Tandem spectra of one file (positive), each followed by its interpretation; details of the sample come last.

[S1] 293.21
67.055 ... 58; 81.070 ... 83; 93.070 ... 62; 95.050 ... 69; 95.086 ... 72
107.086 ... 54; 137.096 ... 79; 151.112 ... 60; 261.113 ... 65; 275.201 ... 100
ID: FA 18:3;O2, C18H30O4, [M+H-H2O]+ (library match). Class: fatty acid. Eluted at 4.9 min.
Annotated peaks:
  m/z 67.055 C5H7+
  m/z 81.070 C6H9+
  m/z 93.070 C7H9+
  m/z 95.050 C6H7O+
  m/z 95.086 C7H11+
  m/z 107.086 C8H11+
  m/z 137.096 C9H13O+
  m/z 151.112 C10H15O+
  m/z 275.201 C18H27O2+

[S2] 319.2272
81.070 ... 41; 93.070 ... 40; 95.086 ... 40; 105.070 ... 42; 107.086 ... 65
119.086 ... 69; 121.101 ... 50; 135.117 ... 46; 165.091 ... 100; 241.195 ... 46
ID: C20H31O3+ fits the precursor and fragments; [M+H]+ of C20H30O3. Structure not assigned. Eluted at 4.9 min.
Annotated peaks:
  m/z 81.070 C6H9+
  m/z 93.070 C7H9+
  m/z 95.086 C7H11+
  m/z 105.070 C8H9+
  m/z 107.086 C8H11+
  m/z 119.086 C9H11+
  m/z 165.091 C10H13O2+
  m/z 241.195 C18H25+

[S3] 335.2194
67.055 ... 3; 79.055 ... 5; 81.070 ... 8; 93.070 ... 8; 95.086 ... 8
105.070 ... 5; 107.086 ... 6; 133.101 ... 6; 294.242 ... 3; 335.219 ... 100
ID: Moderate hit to 7-hydroxy-1,4a-dimethyl-9-oxo-7-propan-2-yl-2,3,4,4b,5,6,10,10a-octahydrophenanthrene-1-carboxylic acid, O=C(O)C1(C)CCCC2(C)C3CCC(O)(C(C)C)C=C3C(=O)CC12; C20H30O4 as [M+H]+. The formula is firmer than the structure. Class: Lipids and lipid-like molecules > Prenol lipids. Eluted at 5.0 min.
Annotated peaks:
  m/z 67.055 C5H7+
  m/z 79.055 C6H7+
  m/z 81.070 C6H9+
  m/z 93.070 C7H9+
  m/z 95.086 C7H11+
  m/z 105.070 C8H9+
  m/z 107.086 C8H11+
  m/z 335.219 precursor

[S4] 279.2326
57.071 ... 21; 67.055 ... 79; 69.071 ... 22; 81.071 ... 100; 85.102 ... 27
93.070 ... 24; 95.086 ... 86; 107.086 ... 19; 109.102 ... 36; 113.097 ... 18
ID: C18H32O3, seen as [M+H-H2O]+: FA 18:2;O. Compound class: fatty acid. Eluted at 5.0 min.
Annotated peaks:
  m/z 57.071 C4H9+
  m/z 67.055 C5H7+
  m/z 69.071 C5H9+
  m/z 81.071 C6H9+
  m/z 85.102 C6H13+
  m/z 93.070 C7H9+
  m/z 95.086 C7H11+
  m/z 107.086 C8H11+
  m/z 109.102 C8H13+
  m/z 113.097 C7H13O+

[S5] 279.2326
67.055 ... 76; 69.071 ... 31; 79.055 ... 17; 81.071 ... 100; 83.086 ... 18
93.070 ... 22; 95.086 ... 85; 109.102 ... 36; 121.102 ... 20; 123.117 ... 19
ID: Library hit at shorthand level: FA 18:2;O | C18H32O3 | [M+H-H2O]+. Belongs to fatty acid. Eluted at 5.0 min.
Annotated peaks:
  m/z 67.055 C5H7+
  m/z 69.071 C5H9+
  m/z 79.055 C6H7+
  m/z 81.071 C6H9+
  m/z 83.086 C6H11+
  m/z 93.070 C7H9+
  m/z 95.086 C7H11+
  m/z 109.102 C8H13+

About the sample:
Organism: Euphorbiaceae
Mass spectrometer: Q-Exactive Plus
Preparation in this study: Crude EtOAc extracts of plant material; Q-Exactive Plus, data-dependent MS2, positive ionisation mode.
Material: plant crude extract
Extract: ethyl acetate
Setting: New Caledonia
Method: Q-Exactive Plus, ddMS2, positive mode
Data set: New Caledonian Euphorbiaceae part1
